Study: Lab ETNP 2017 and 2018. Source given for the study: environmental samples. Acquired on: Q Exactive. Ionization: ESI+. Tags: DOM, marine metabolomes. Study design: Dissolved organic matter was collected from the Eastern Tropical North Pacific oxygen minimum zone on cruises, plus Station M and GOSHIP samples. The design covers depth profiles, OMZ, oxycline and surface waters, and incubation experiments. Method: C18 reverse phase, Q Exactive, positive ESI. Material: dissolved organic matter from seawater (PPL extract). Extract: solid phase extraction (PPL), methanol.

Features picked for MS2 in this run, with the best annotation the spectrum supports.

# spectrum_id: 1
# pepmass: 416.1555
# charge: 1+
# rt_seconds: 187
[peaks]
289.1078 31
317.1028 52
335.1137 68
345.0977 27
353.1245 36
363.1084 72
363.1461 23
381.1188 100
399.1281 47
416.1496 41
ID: Ion C18H26NO10+, likely [M+NH4]+ of C18H22O10; structure open. (p = 0.98).
Assigned peaks: 399.1281 C18H23O10+ | 381.1188 C18H21O9+ | 363.1084 C18H19O8+ | 353.1245 C17H21O8+ | 345.0977 C18H17O7+ | 335.1137 C17H19O7+ | 317.1028 C17H17O6+ | 289.1078 C16H17O5+

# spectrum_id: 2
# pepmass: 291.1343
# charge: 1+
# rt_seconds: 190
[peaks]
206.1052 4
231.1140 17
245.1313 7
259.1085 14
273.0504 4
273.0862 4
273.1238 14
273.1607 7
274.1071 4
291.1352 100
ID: Ion formula C15H19N2O4+; adduct and structure open. (p = 0.99).
Assigned peaks: 291.1352 C15H19N2O4+ precursor | 274.1071 C15H16NO4+ | 273.1238 C15H17N2O3+ | 259.1085 C14H15N2O3+ | 231.1140 C13H15N2O2+ | 206.1052 C11H14N2O2+•

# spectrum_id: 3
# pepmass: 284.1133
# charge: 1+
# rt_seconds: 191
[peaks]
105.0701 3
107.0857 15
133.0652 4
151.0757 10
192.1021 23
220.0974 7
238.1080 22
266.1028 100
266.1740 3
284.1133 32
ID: Ion C13H18NO6+, likely [M+H]+ of C13H17NO6; structure open. (p = 0.95).
Assigned peaks: 284.1133 C13H18NO6+ precursor | 266.1028 C13H16NO5+ | 238.1080 C12H16NO4+ | 220.0974 C12H14NO3+ | 192.1021 C11H14NO2+ | 151.0757 C9H11O2+ | 107.0857 C8H11+

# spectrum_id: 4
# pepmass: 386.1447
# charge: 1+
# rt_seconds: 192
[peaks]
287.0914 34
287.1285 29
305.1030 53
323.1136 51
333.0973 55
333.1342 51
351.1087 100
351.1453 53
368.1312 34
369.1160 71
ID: Ion C17H24NO9+, likely [M+NH4]+ of C17H20O9; structure open. (p = 0.94).
Assigned peaks: 351.1087 C17H19O8+ | 333.0973 C17H17O7+ | 323.1136 C16H19O7+ | 305.1030 C16H17O6+ | 287.0914 C16H15O5+

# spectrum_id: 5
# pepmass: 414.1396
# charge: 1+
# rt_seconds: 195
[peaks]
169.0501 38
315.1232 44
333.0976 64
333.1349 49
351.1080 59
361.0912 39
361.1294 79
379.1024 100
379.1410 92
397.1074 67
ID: Ion formula C18H24NO10+; adduct and structure open. (p = 0.99).
Assigned peaks: 379.1024 C18H19O9+ | 361.0912 C18H17O8+ | 351.1080 C17H19O8+ | 333.0976 C17H17O7+ | 169.0501 C8H9O4+

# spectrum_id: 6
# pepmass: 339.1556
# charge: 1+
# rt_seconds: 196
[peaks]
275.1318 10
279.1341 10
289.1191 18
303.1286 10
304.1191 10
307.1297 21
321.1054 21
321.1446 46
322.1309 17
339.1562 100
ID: Ion formula C16H23N2O6+; adduct and structure open. (p = 0.94).
Assigned peaks: 339.1562 C16H23N2O6+ precursor | 321.1446 C16H21N2O5+ | 307.1297 C15H19N2O5+ | 304.1191 C16H18NO5+ | 289.1191 C15H17N2O4+ | 279.1341 C14H19N2O4+
Ranked candidates for C16H22N2O6 [M+H]+: Pyriferine b, C=C1CCC(OC)C(=O)C1=C(O)C1(C)NC(=O)CCC(N)C(=O)O1 0.13 | something else 0.87

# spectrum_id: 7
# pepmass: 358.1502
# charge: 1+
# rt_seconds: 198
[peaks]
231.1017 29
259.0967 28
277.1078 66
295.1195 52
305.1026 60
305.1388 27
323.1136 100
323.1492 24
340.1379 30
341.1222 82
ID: Ion formula C16H24NO8+; adduct and structure open. (p = 1.00).
Assigned peaks: 323.1136 C16H19O7+ | 305.1026 C16H17O6+ | 277.1078 C15H17O5+ | 259.0967 C15H15O4+ | 231.1017 C14H15O3+

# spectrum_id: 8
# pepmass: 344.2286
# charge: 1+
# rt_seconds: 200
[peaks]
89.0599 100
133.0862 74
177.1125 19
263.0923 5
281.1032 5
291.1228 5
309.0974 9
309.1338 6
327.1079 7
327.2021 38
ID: [M+NH4]+ of C14H30O8: heptaethylene glycol, OCCOCCOCCOCCOCCOCCOCCO, or an isomer much like it. (p = 0.90).
Assigned peaks: 327.2021 C14H31O8+ | 177.1125 C8H17O4+ | 133.0862 C6H13O3+ | 89.0599 C4H9O2+
Ranked candidates for C14H30O8 [M+NH4]+: heptaethylene glycol, OCCOCCOCCOCCOCCOCCOCCO 0.15 | something else 0.85

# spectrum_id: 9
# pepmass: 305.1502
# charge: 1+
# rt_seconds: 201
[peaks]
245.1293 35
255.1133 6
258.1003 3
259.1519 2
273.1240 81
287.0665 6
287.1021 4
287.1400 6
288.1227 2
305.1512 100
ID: Ion formula C16H21N2O4+; adduct and structure open. (p = 1.00).
Assigned peaks: 305.1512 C16H21N2O4+ precursor | 287.1400 C16H19N2O3+ | 273.1240 C15H17N2O3+ | 255.1133 C15H15N2O2+ | 245.1293 C14H17N2O2+

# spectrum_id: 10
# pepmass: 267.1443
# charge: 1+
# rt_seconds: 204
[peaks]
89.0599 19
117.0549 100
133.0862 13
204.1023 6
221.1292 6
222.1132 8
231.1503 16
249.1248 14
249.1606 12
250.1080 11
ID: Ion C11H23O7+, likely [M+H]+ of C11H22O7; structure open. Likely class: Carboxylic acids and derivatives. (p = 0.98).
Assigned peaks: 133.0862 C6H13O3+ | 117.0549 C5H9O3+ | 89.0599 C4H9O2+

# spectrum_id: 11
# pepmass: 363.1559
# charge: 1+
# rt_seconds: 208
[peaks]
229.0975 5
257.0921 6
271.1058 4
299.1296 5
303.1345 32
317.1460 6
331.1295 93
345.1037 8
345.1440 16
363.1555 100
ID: Ion C18H23N2O6+, likely [M+H]+ of C18H22N2O6; structure open. (p = 0.94).
Assigned peaks: 363.1555 C18H23N2O6+ precursor | 345.1440 C18H21N2O5+ | 331.1295 C17H19N2O5+ | 303.1345 C16H19N2O4+ | 257.0921 C14H13N2O3+ | 229.0975 C13H13N2O2+

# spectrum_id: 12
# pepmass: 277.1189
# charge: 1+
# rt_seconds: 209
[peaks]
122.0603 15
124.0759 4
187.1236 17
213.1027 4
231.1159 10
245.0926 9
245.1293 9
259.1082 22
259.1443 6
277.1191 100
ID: Ion formula C14H17N2O4+; adduct and structure open. (p = 1.00).
Assigned peaks: 277.1191 C14H17N2O4+ precursor | 259.1082 C14H15N2O3+ | 245.0926 C13H13N2O3+ | 213.1027 C13H13N2O+ | 187.1236 C12H15N2+ | 124.0759 C7H10NO+ | 122.0603 C7H8NO+

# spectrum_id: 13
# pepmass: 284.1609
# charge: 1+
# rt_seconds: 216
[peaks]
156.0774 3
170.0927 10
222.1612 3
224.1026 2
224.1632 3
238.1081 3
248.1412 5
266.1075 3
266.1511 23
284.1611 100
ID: Ion formula probably C13H22N3O4+. (p = 0.85).
Assigned peaks: 284.1611 C13H22N3O4+ precursor | 266.1511 C13H20N3O3+ | 238.1081 C12H16NO4+ | 224.1026 C10H14N3O3+ | 222.1612 C12H20N3O+ | 170.0927 C7H12N3O2+ | 156.0774 C6H10N3O2+

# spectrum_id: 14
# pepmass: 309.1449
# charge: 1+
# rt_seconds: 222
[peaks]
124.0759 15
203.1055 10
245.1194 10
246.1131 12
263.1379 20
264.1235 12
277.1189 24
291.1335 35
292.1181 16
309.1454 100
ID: Ion formula C15H21N2O5+; adduct and structure open. (p = 0.99).
Assigned peaks: 309.1454 C15H21N2O5+ precursor | 292.1181 C15H18NO5+ | 291.1335 C15H19N2O4+ | 277.1189 C14H17N2O4+ | 264.1235 C14H18NO4+ | 246.1131 C14H16NO3+ | 124.0759 C7H10NO+

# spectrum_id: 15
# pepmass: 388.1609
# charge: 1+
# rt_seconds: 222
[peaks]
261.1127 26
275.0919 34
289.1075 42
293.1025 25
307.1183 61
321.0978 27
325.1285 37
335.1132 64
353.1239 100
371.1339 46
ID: Ion C17H26NO9+, likely [M+NH4]+ of C17H22O9; structure open. Likely class: Prenol lipids. (p = 0.95).
Assigned peaks: 371.1339 C17H23O9+ | 353.1239 C17H21O8+ | 335.1132 C17H19O7+ | 325.1285 C16H21O7+ | 321.0978 C16H17O7+ | 307.1183 C16H19O6+ | 293.1025 C15H17O6+ | 289.1075 C16H17O5+ | 275.0919 C15H15O5+ | 261.1127 C15H17O4+

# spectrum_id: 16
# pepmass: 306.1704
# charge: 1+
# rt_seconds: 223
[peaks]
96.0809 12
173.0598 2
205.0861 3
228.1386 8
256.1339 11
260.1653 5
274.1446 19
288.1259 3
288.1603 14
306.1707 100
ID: Ion C17H24NO4+, likely [M+H]+ of C17H23NO4; structure open. (p = 0.89).
Assigned peaks: 306.1707 C17H24NO4+ precursor | 288.1603 C17H22NO3+ | 274.1446 C16H20NO3+ | 260.1653 C16H22NO2+ | 256.1339 C16H18NO2+ | 228.1386 C15H18NO+ | 205.0861 C12H13O3+ | 173.0598 C11H9O2+ | 96.0809 C6H10N+

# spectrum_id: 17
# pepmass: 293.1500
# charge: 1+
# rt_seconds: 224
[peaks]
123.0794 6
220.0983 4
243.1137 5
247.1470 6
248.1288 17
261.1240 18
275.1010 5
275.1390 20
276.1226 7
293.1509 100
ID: Ion C15H21N2O4+, likely [M+H]+ of C15H20N2O4; structure open. (p = 0.73).
Assigned peaks: 293.1509 C15H21N2O4+ precursor | 276.1226 C15H18NO4+ | 275.1390 C15H19N2O3+ | 261.1240 C14H17N2O3+ | 248.1288 C14H18NO3+ | 243.1137 C14H15N2O2+
Ranked candidates for C15H20N2O4 [M+H]+: Bripiodionen, CC(C)C1OC(=C2C(=O)C(CC(N)=O)N=C2O)C=CC1C 0.06 | Epiderstatin, CC1CC(C)C(O)=NC1=CC(=O)CC1CC(=O)N=C(O)C1 0.05 | something else 0.89

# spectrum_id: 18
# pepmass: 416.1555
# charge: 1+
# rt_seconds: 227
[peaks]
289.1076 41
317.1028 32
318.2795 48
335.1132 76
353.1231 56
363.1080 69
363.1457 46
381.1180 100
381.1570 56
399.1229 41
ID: Ion C18H26NO10+, likely [M+NH4]+ of C18H22O10; structure open. (p = 0.96).
Assigned peaks: 381.1180 C18H21O9+ | 363.1080 C18H19O8+ | 353.1231 C17H21O8+ | 335.1132 C17H19O7+ | 317.1028 C17H17O6+ | 289.1076 C16H17O5+

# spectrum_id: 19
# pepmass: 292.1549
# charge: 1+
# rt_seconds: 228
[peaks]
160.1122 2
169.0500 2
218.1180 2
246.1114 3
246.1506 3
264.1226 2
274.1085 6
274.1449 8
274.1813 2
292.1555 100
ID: Ion formula C16H22NO4+; adduct and structure open. (p = 0.99).
Assigned peaks: 292.1555 C16H22NO4+ precursor | 274.1449 C16H20NO3+ | 264.1226 C14H18NO4+ | 218.1180 C13H16NO2+ | 169.0500 C8H9O4+ | 160.1122 C11H14N+

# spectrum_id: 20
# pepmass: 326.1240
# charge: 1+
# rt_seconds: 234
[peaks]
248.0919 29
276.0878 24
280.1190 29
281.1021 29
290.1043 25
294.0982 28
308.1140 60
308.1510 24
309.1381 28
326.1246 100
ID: Ion C15H20NO7+, likely [M+H]+ of C15H19NO7; structure open. (p = 0.84).
Assigned peaks: 326.1246 C15H20NO7+ precursor | 308.1140 C15H18NO6+ | 294.0982 C14H16NO6+ | 281.1021 C14H17O6+ | 280.1190 C14H18NO5+ | 276.0878 C14H14NO5+ | 248.0919 C13H14NO4+
